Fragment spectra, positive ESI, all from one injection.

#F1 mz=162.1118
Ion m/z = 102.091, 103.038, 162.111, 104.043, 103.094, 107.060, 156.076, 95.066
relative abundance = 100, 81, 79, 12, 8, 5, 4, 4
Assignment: The ion is C7H16NO3+. Likely class: Organonitrogen compounds. (p = 1.00). Elutes at 0.9 min.
Peak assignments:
102.091: C5H12NO+ (C2H4O2 lost)
103.038: C4H7O3+ (C3H9N lost)
162.111: C7H16NO3+ precursor

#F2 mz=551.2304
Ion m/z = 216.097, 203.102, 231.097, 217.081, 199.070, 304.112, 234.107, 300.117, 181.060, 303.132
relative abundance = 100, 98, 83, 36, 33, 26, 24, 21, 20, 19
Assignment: C20H35N6O12+; most likely C20H34N6O12 as [M+H]+. No structure assigned. Likely class: Carboxylic acids and derivatives. (p = 0.96). Elutes at 1.0 min.
Peak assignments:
181.060: C8H9N2O3+
199.070: C8H11N2O4+
216.097: C8H14N3O4+
231.097: C9H15N2O5+
234.107: C8H16N3O5+
300.117: C12H18N3O6+
303.132: C16H19N2O4+
304.112: C11H18N3O7+
Structure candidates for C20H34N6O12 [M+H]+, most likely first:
0.15 CC(O)C(N)C(=O)NC(CCC(=O)O)C(=O)NC(CO)C(=O)NC(CCC(N)=O)C(=O)NC(CO)C(=O)O (in silico)
0.85 none of these

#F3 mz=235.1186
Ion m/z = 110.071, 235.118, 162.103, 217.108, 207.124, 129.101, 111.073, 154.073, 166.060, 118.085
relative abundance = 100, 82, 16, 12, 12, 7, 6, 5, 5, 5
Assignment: The ion is C11H15N4O2+. Likely class: Carboxylic acids and derivatives. (p = 1.00). Elutes at 1.2 min.
Peak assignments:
110.071: C5H8N3+ (C6H7NO2 lost)
118.085: C5H12NO2+ (C6H3N3 lost)
162.103: C9H12N3+ (C2H3NO2 lost)
166.060: C7H8N3O2+ (C4H7N lost)
207.124: C10H15N4O+ (CO lost)
217.108: C11H13N4O+ (H2O lost)
235.118: C11H15N4O2+ precursor

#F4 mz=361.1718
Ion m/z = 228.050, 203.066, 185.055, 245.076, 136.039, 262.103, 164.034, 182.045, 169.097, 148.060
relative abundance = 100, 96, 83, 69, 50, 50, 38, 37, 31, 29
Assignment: C14H25N4O7+; most likely C14H24N4O7 as [M+H]+. No structure assigned. (p = 0.99). Elutes at 1.2 min.
Peak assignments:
136.039: C7H6NO2+
148.060: C5H10NO4+
164.034: C8H6NO3+ (C6H19N3O4 lost)
169.097: C8H13N2O2+ (C6H12N2O5 lost)
182.045: C8H8NO4+ (C6H17N3O3 lost)
185.055: C7H9N2O4+ (C7H16N2O3 lost)
203.066: C7H11N2O5+ (C7H14N2O2 lost)
228.050: C9H10NO6+ (C5H15N3O lost)
245.076: C9H13N2O6+ (C5H12N2O lost)
262.103: C9H16N3O6+ (C5H9NO lost)
Structure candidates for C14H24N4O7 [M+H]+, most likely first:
0.47 Val-Asn-Glu, CC(C)C(N)C(=O)NC(CC(N)=O)C(=O)NC(CCC(=O)O)C(=O)O
0.53 none of these

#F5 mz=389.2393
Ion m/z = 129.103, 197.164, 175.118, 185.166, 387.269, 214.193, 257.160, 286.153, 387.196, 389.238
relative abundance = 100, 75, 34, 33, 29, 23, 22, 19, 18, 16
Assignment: C17H33N4O6+; most likely C17H32N4O6 as [M+H]+. No structure assigned. Likely class: Polypeptides. (p = 0.92). Elutes at 1.2 min.
Peak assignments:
129.103: C6H13N2O+
175.118: C6H15N4O2+
197.164: C11H21N2O+ (C6H12N2O5 lost)
257.160: C11H21N4O3+ (C6H12O3 lost)
286.153: C16H20N3O2+ (CH13NO4 lost)
389.238: C17H33N4O6+ precursor
Structure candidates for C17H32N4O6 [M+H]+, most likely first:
0.08 Lys-Leu-Glu, CC(C)CC(NC(=O)C(N)CCCCN)C(=O)NC(CCC(=O)O)C(=O)O
0.06 Lys-Ile-Glu, CCC(C)C(NC(=O)C(N)CCCCN)C(=O)NC(CCC(=O)O)C(=O)O
0.86 none of these

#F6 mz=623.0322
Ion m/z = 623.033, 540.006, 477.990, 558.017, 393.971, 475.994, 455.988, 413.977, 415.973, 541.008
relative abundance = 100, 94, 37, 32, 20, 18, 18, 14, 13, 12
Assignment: Unknown. Elutes at 1.2 min.

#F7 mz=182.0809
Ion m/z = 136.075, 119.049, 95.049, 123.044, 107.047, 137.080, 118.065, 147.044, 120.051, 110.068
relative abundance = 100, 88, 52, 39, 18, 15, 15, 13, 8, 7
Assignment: C9H11NO3, seen as [M+H]+; assigned to Tyrosine, NC(Cc1ccc(O)cc1)C(=O)O. Likely class: Carboxylic acids and derivatives. (p = 0.96). Elutes at 1.3 min.
Peak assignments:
95.049: C6H7O+ (*c1ccc(O)cc1)
118.065: C8H8N+ (CH2O2 + H2O lost)
119.049: C8H7O+ (CH5NO2 lost)
123.044: C7H7O2+ (C2H5NO lost)
136.075: C8H10NO+ tyrosine immonium
147.044: C9H7O2+ (H2O + NH3 lost)
Structure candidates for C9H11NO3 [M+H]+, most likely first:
0.96 Tyrosine, NC(Cc1ccc(O)cc1)C(=O)O
0.04 none of these

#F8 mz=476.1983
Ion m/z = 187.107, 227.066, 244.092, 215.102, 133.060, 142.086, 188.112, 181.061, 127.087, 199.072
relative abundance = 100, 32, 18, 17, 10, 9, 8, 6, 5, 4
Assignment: C18H30N5O10+; most likely C18H29N5O10 as [M+H]+. No structure assigned. Likely class: Polypeptides. (p = 0.97). Elutes at 1.7 min.
Peak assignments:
133.060: C4H9N2O3+
142.086: C7H12NO2+
181.061: C8H9N2O3+
187.107: C8H15N2O3+
215.102: C9H15N2O4+
227.066: C9H11N2O5+
244.092: C9H14N3O5+
Structure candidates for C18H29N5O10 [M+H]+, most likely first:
0.19 CC(C)C(NC(=O)C(N)CC(=O)O)C(=O)NC(CCC(=O)O)C(=O)NC(CC(N)=O)C(=O)O (in silico)
0.81 none of these

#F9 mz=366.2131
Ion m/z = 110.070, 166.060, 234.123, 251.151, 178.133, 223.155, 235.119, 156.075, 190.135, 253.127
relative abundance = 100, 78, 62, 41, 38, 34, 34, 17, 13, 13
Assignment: C17H28N5O4+; most likely C17H27N5O4 as [M+H]+. No structure assigned. (p = 0.98). Elutes at 1.7 min.
Peak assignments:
110.070: C5H8N3+
166.060: C7H8N3O2+
178.133: C10H16N3+ (C7H12N2O4 lost)
190.135: C13H18O+•
223.155: C11H19N4O+ (C6H9NO3 lost)
234.123: C12H16N3O2+ (C5H12N2O2 lost)
251.151: C14H21NO3+•
Structure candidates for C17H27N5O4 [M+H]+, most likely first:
0.47 CC(C)CC(N)C(=O)NC(Cc1cnc[nH]1)C(=O)N1CCCC1C(=O)O
0.11 CCC(C)C(N)C(=O)NC(Cc1cnc[nH]1)C(=O)N1CCCC1C(=O)O
0.42 none of these

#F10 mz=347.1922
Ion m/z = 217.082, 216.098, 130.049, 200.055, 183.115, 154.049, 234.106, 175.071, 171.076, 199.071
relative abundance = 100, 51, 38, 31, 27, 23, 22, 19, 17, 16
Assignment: C14H27N4O6+; most likely C14H26N4O6 as [M+H]+. No structure assigned. Likely class: Polypeptides. (p = 0.99). Elutes at 1.8 min.
Peak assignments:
130.049: C5H8NO3+
154.049: C7H8NO3+ (C7H19N3O3 lost)
171.076: C7H11N2O3+ (C7H16N2O3 lost)
175.071: C6H11N2O4+ (C8H16N2O2 lost)
199.071: C8H11N2O4+ (C6H16N2O2 lost)
200.055: C8H10NO5+ (C6H17N3O lost)
216.098: C8H14N3O4+ (C6H13NO2 lost)
217.082: C8H13N2O5+ (C6H14N2O lost)
Structure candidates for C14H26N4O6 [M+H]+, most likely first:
0.10 Ile-Asn-Thr, CCC(C)C(N)C(=O)NC(CC(N)=O)C(=O)NC(C(=O)O)C(C)O
0.08 Leu-Asn-Thr, CC(C)CC(N)C(=O)NC(CC(N)=O)C(=O)NC(C(=O)O)C(C)O
0.82 none of these

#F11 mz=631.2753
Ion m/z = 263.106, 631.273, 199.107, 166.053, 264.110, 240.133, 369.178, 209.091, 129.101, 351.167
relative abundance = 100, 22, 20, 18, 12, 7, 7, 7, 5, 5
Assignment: C26H43N6O10S+; most likely C26H42N6O10S as [M+H]+. No structure assigned. Likely class: Polypeptides. (p = 0.93). Elutes at 1.8 min.
Peak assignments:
129.101: C6H13N2O+
166.053: C5H12NO3S+
199.107: C9H15N2O3+
209.091: C10H13N2O3+
240.133: C11H18N3O3+
351.167: C13H27N4O5S+
631.273: C26H43N6O10S+ precursor
Structure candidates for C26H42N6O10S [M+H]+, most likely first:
0.23 CS(=O)CCC(NC(=O)C1CCCN1C(=O)C(CCC(=O)O)NC(=O)C(CCCCN)NC(=O)C1CCC(=O)N1)C(=O)O (in silico)
0.77 none of these

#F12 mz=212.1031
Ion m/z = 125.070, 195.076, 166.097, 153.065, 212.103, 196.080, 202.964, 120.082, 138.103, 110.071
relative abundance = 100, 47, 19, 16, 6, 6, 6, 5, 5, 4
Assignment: C9H14N3O3+; most likely C9H13N3O3 as [M+H]+. No structure assigned. Likely class: Carboxylic acids and derivatives. (p = 0.90). Elutes at 1.9 min.
Peak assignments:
110.071: C5H8N3+ (C4H6O3 lost)
125.070: C6H9N2O+ (C3H5NO2 lost)
153.065: C7H9N2O2+ (C2H5NO lost)
166.097: C8H12N3O+ (CH2O2 lost)
195.076: C9H11N2O3+ (NH3 lost)
212.103: C9H14N3O3+ precursor
Structure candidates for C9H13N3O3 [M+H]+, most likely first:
0.06 NC(=O)CC1NC(=O)C2CCCN2C1=O (in silico)
0.04 2-amino-3-(4,6-dimethyl-2-oxopyrimidin-1-yl)propanoic acid, Cc1cc(C)n(CC(N)C(=O)O)c(=O)n1
0.90 none of these

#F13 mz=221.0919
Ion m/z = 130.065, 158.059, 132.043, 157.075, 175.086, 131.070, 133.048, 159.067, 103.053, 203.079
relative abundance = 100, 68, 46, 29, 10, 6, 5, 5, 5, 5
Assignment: C11H13N2O3+; most likely C11H12N2O3 as [M+H]+. No structure assigned. Likely class: Indoles and derivatives. (p = 0.97). Elutes at 2.0 min.
Peak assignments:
103.053: C8H7+ (C3H6N2O3 lost)
130.065: C9H8N+ (C2H5NO3 lost)
132.043: C8H6NO+ (C3H7NO2 lost)
157.075: C10H9N2+ (CH2O2 + H2O lost)
158.059: C10H8NO+ (CH5NO2 lost)
175.086: C10H11N2O+ (CH2O2 lost)
Structure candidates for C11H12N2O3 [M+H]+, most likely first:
0.39 Oxindolylalanine, NC(CC1C(=O)Nc2ccccc21)C(=O)O
0.05 2-amino-3-(3-hydroxyindol-3-yl)propanoic acid, NC(CC1(O)C=Nc2ccccc21)C(=O)O
0.04 2-(3-amino-2-oxo-3,4-dihydro-1H-quinolin-4-yl)acetic acid, NC1C(=O)Nc2ccccc2C1CC(=O)O
0.03 NC1CC2(O)C(O)c3ccccc3N2C1=O (in silico)
0.49 none of these

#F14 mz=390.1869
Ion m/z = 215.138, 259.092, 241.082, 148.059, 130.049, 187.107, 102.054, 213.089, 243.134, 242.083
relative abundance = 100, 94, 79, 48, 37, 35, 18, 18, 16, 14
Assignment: C16H28N3O8+; most likely C16H27N3O8 as [M+H]+. No structure assigned. Likely class: Polypeptides. (p = 0.99). Elutes at 2.2 min.
Peak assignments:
102.054: C4H8NO2+
130.049: C5H8NO3+
148.059: C5H10NO4+
187.107: C8H15N2O3+
213.089: C14H13O2+ (C2H15N3O6 lost)
215.138: C10H19N2O3+ (C6H9NO5 lost)
243.134: C14H17N3O+•
259.092: C10H15N2O6+ (C6H13NO2 lost)
Structure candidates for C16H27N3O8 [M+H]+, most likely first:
0.08 Ile-Glu-Glu, CCC(C)C(N)C(=O)NC(CCC(=O)O)C(=O)NC(CCC(=O)O)C(=O)O
0.08 Leu-Glu-Glu, CC(C)CC(N)C(=O)NC(CCC(=O)O)C(=O)NC(CCC(=O)O)C(=O)O
0.84 none of these

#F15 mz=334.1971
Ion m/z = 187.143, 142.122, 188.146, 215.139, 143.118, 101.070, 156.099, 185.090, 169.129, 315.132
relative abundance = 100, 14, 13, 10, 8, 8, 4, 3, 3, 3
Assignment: C14H28N3O6+; most likely C14H27N3O6 as [M+H]+. No structure assigned. Likely class: Polypeptides. (p = 0.98). Elutes at 2.2 min.
Peak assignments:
101.070: C4H9N2O+
142.122: C8H16NO+ (C6H12N2O5 lost)
143.118: C7H15N2O+ (C7H13NO5 lost)
187.143: C9H19N2O2+ (C5H9NO4 lost)
215.139: C10H19N2O3+ (C4H9NO3 lost)
Structure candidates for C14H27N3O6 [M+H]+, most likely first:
0.10 Leu-Thr-Thr, CC(C)CC(N)C(=O)NC(C(=O)NC(C(=O)O)C(C)O)C(C)O
0.04 Ile-Thr-Thr, CCC(C)C(N)C(=O)NC(C(=O)NC(C(=O)O)C(C)O)C(C)O
0.04 Thr-Ile-Thr, CCC(C)C(NC(=O)C(N)C(C)O)C(=O)NC(C(=O)O)C(C)O
0.82 none of these

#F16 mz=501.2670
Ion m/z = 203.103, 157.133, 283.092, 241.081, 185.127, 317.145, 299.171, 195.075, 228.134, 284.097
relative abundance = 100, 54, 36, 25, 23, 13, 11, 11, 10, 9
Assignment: C21H37N6O8+; most likely C21H36N6O8 as [M+H]+. No structure assigned. Likely class: Polypeptides. (p = 0.98). Elutes at 2.5 min.
Peak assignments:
157.133: C8H17N2O+
185.127: C9H17N2O2+
195.075: C9H11N2O3+
203.103: C9H11N6+
241.081: C10H13N2O5+
283.092: C12H15N2O6+
299.171: C13H23N4O4+
317.145: C12H21N4O6+ (C9H16N2O2 lost)
Structure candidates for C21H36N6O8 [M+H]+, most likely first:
0.07 CC(C)CC(NC(=O)C(C)N)C(=O)NC(CC(N)=O)C(=O)N1CCCC1C(=O)NC(CO)C(=O)O (in silico)
0.04 CCC(C)C(NC(=O)C(C)N)C(=O)NC(CC(N)=O)C(=O)N1CCCC1C(=O)NC(CO)C(=O)O (in silico)
0.89 none of these

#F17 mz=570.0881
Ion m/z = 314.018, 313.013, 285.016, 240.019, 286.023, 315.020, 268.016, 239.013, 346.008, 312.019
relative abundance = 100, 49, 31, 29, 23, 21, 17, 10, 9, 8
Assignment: Not annotated. Elutes at 2.6 min.

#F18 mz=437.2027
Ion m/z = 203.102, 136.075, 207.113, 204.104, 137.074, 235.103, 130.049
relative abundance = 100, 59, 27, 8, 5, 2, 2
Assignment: C20H29N4O7+; most likely C20H28N4O7 as [M+H]+. No structure assigned. Likely class: Polypeptides. (p = 0.94). Elutes at 2.7 min.
Peak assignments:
136.075: C8H10NO+
203.102: C8H15N2O4+
Structure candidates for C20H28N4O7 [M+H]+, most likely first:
0.21 CC(N)C(=O)NC(Cc1ccc(O)cc1)C(=O)N1CCCC1C(=O)NC(CO)C(=O)O (in silico)
0.79 none of these

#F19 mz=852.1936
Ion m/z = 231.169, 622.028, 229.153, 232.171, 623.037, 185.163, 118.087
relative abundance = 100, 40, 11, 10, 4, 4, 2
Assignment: Unassigned. Elutes at 2.8 min.

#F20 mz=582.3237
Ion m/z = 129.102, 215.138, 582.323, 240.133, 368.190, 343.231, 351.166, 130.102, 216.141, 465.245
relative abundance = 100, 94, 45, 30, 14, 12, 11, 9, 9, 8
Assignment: C26H44N7O8+; most likely C26H43N7O8 as [M+H]+. No structure assigned. Likely class: Polypeptides. (p = 0.94). Elutes at 2.9 min.
Peak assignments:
129.102: C6H13N2O+
215.138: C10H19N2O3+
240.133: C11H18N3O3+
351.166: C16H23N4O5+
368.190: C16H26N5O5+
582.323: C26H44N7O8+ precursor

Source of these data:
Source: Staphylococcus aureus
Instrument: maXis
Material: culture supernatant
Time: day 7
Extract: methanol-water (4:1)
Medium: BHI broth, anaerobic
Treatment: monoculture
Strain: JE2
Project: C.acnes and S.aureus BHI coculture
Accession: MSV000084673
